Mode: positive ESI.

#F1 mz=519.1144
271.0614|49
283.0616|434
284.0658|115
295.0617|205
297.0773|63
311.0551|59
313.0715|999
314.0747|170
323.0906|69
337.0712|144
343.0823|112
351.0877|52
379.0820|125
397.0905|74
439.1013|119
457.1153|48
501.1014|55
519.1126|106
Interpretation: C24H23O13+; most likely C24H22O13 as [M+H]+. No structure assigned. Eluted at 240 s.
Assigned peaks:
  271.0614 C15H11O5+
  283.0616 C16H11O5+
  295.0617 C17H11O5+
  297.0773 C17H13O5+
  311.0551 C17H11O6+
  313.0715 C17H13O6+
  323.0906 C19H15O5+
  337.0712 C19H13O6+
  343.0823 C18H15O7+
  351.0877 C20H15O6+
  379.0820 C21H15O7+
  397.0905 C21H17O8+
  439.1013 C23H19O9+ loss of CH4O4
  457.1153 C23H21O10+ loss of CH2O3
  501.1014 C24H21O12+ loss of H2O
  519.1126 C24H23O13+ (precursor)

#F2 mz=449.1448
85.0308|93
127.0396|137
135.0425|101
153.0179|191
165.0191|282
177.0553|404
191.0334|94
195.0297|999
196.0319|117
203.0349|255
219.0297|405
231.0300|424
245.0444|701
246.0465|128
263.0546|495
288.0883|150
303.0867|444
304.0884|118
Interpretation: Composition C22H25O10+; not identified further. Possibly formed in the source. Eluted at 247 s.
Assigned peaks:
  127.0396 C6H7O3+
  153.0179 C7H5O4+
  165.0191 C8H5O4+
  177.0553 C10H9O3+
  191.0334 C10H7O4+
  195.0297 C9H7O5+
  203.0349 C11H7O4+
  219.0297 C11H7O5+
  231.0300 C12H7O5+
  245.0444 C13H9O5+
  263.0546 C13H11O6+
  303.0867 C16H15O6+

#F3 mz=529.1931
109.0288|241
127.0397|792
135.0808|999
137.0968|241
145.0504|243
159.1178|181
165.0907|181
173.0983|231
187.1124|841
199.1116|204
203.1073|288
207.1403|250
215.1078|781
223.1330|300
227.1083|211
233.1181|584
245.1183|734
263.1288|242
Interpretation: C24H33O13+; most likely C24H32O13 as [M+H]+. No structure assigned. Eluted at 239 s.
Chance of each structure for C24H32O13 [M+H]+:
  CC(C=CC1(O)C(C)=CC(=O)CC1(C)COC1OC(COC(=O)CC(=O)O)C(O)C(O)C1O)=CC(=O)O (in silico): 0.13
  something else: 0.87
Assigned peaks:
  109.0288 C6H5O2+
  127.0397 C6H7O3+
  135.0808 C9H11O+
  137.0968 C9H13O+
  145.0504 C6H9O4+
  159.1178 C12H15+
  165.0907 C10H13O2+
  173.0983 C12H13O+
  187.1124 C13H15O+
  199.1116 C14H15O+
  203.1073 C13H15O2+
  207.1403 C13H19O2+
  215.1078 C14H15O2+
  223.1330 C13H19O3+
  227.1083 C15H15O2+
  233.1181 C14H17O3+
  245.1183 C15H17O3+
  263.1288 C15H19O4+

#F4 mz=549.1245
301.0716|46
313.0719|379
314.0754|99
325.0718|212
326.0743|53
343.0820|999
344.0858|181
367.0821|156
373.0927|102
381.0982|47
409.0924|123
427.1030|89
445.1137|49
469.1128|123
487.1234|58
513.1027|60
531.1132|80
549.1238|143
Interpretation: C25H25O14+; most likely C25H24O14 as [M+H]+. No structure assigned. Eluted at 244 s.
Assigned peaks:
  301.0716 C16H13O6+
  313.0719 C17H13O6+
  325.0718 C18H13O6+
  343.0820 C18H15O7+
  367.0821 C20H15O7+
  373.0927 C19H17O8+
  381.0982 C21H17O7+
  409.0924 C22H17O8+
  427.1030 C22H19O9+
  445.1137 C22H21O10+
  469.1128 C24H21O10+ loss of CH4O4
  487.1234 C24H23O11+ loss of CH2O3
  513.1027 C25H21O12+ loss of 2 H2O
  531.1132 C25H23O13+ loss of H2O
  549.1238 C25H25O14+ (precursor)

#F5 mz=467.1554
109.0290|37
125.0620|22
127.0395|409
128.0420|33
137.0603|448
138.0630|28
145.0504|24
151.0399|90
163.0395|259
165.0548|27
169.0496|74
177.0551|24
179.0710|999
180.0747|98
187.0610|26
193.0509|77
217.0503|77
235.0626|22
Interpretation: Composition C22H27O11+; not identified further. Eluted at 217 s.
Assigned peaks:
  127.0395 C6H7O3+
  137.0603 C8H9O2+
  151.0399 C8H7O3+
  163.0395 C9H7O3+
  169.0496 C8H9O4+
  179.0710 C10H11O3+
  193.0509 C10H9O4+
  217.0503 C12H9O4+

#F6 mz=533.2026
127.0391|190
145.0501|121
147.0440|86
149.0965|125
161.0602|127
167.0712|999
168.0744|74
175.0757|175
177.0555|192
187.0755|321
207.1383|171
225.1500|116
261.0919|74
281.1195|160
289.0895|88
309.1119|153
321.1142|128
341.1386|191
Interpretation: Ion formula probably C27H33O11+. Eluted at 233 s.
Assigned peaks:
  127.0391 C6H7O3+
  145.0501 C6H9O4+
  147.0440 C9H7O2+
  149.0965 C10H13O+
  161.0602 C10H9O2+
  167.0712 C9H11O3+
  175.0757 C11H11O2+
  177.0555 C10H9O3+
  187.0755 C12H11O2+
  207.1383 C13H19O2+
  225.1500 C13H21O3+
  261.0919 C18H13O2+
  281.1195 C18H17O3+
  289.0895 C19H13O3+
  309.1119 C19H17O4+
  321.1142 C20H17O4+
  341.1386 C20H21O5+

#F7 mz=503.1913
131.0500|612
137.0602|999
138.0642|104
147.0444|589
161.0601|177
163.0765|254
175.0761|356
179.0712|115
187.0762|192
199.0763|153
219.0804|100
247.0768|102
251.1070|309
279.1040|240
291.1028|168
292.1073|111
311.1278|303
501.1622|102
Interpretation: Composition C26H31O10+; not identified further. Eluted at 231 s.
Assigned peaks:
  131.0500 C9H7O+
  137.0602 C8H9O2+
  147.0444 C9H7O2+
  161.0601 C10H9O2+
  163.0765 C10H11O2+
  175.0761 C11H11O2+
  179.0712 C10H11O3+
  187.0762 C12H11O2+
  199.0763 C13H11O2+
  219.0804 C16H11O+
  247.0768 C17H11O2+
  251.1070 C17H15O2+
  279.1040 C18H15O3+
  291.1028 C19H15O3+
  311.1278 C19H19O4+

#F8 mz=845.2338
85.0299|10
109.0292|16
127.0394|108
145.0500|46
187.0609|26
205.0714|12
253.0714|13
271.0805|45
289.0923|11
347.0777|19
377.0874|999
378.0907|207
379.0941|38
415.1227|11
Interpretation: Composition C36H45O23+; not identified further. Eluted at 242 s.
Assigned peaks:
  127.0394 C6H7O3+
  145.0500 C6H9O4+
  271.0805 C12H15O7+
  377.0874 C18H17O9+

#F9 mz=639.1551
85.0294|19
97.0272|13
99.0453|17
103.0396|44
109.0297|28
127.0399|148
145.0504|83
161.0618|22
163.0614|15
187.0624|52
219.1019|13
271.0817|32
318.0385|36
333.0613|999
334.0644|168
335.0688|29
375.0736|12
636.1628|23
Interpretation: Level 3: related to the [M+H]+ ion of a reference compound, CC(O)(CC(=O)O)CC(=O)OCC1OC(Oc2c(-c3ccc(O)cc3)oc3cc(O)cc(O)c3c2=O)C(O)C(O)C1O, with +CH2O2 (+46.0055 Da). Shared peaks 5, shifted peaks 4. That gives C28H30O17 ([M+H]+). The formula is firmer than the structure. Eluted at 238 s.
Assigned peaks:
  85.0294 C4H5O2+
  103.0396 C4H7O3+
  109.0297 C6H5O2+
  127.0399 C6H7O3+
  145.0504 C6H9O4+
  333.0613 C16H13O8+

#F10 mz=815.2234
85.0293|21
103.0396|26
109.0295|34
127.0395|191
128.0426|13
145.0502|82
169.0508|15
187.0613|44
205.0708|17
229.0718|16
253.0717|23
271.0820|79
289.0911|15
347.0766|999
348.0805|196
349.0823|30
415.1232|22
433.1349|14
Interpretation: Composition C35H43O22+; not identified further. Eluted at 242 s.
Assigned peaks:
  127.0395 C6H7O3+
  145.0502 C6H9O4+
  187.0613 C8H11O5+
  271.0820 C12H15O7+
  347.0766 C17H15O8+

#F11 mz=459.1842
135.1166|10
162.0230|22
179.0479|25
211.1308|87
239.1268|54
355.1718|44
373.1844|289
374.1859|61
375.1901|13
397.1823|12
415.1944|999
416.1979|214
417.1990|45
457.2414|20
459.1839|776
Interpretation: C19H32NaO11+; most likely C19H32O11 as [M+Na]+. No structure assigned. Eluted at 217 s.
Assigned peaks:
  211.1308 C10H20NaO3+
  239.1268 C11H20NaO4+
  355.1718 C16H28NaO7+
  373.1844 C16H30NaO8+ loss of C3H2O3
  415.1944 C18H32NaO9+ loss of CO2
  459.1839 C19H32NaO11+ (precursor)

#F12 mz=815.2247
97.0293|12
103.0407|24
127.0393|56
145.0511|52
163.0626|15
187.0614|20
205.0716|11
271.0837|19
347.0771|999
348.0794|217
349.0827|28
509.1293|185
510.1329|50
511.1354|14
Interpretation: C35H43O22+; most likely C35H42O22 as [M+H]+. No structure assigned. Eluted at 219 s.
Chance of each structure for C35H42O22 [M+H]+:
  COc1cc(-c2oc3c(OC)c(O)cc(O)c3c(=O)c2OC2OC(COC(=O)CC(C)(O)CC(=O)OC3OC(CO)C(O)C(O)C3O)C(O)C(O)C2O)ccc1O: 0.16
  something else: 0.84
Assigned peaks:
  127.0393 C6H7O3+
  145.0511 C6H9O4+
  347.0771 C17H15O8+
  509.1293 C23H25O13+

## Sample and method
Source given for the study: food metagenome
Instrument: maXis
Study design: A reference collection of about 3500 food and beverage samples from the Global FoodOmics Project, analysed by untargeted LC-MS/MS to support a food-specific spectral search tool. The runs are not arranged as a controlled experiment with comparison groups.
Extract: ethanol
Material: food and beverage
Method: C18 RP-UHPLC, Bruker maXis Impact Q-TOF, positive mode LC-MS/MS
Dataset: Global Foodomics dataset 3500
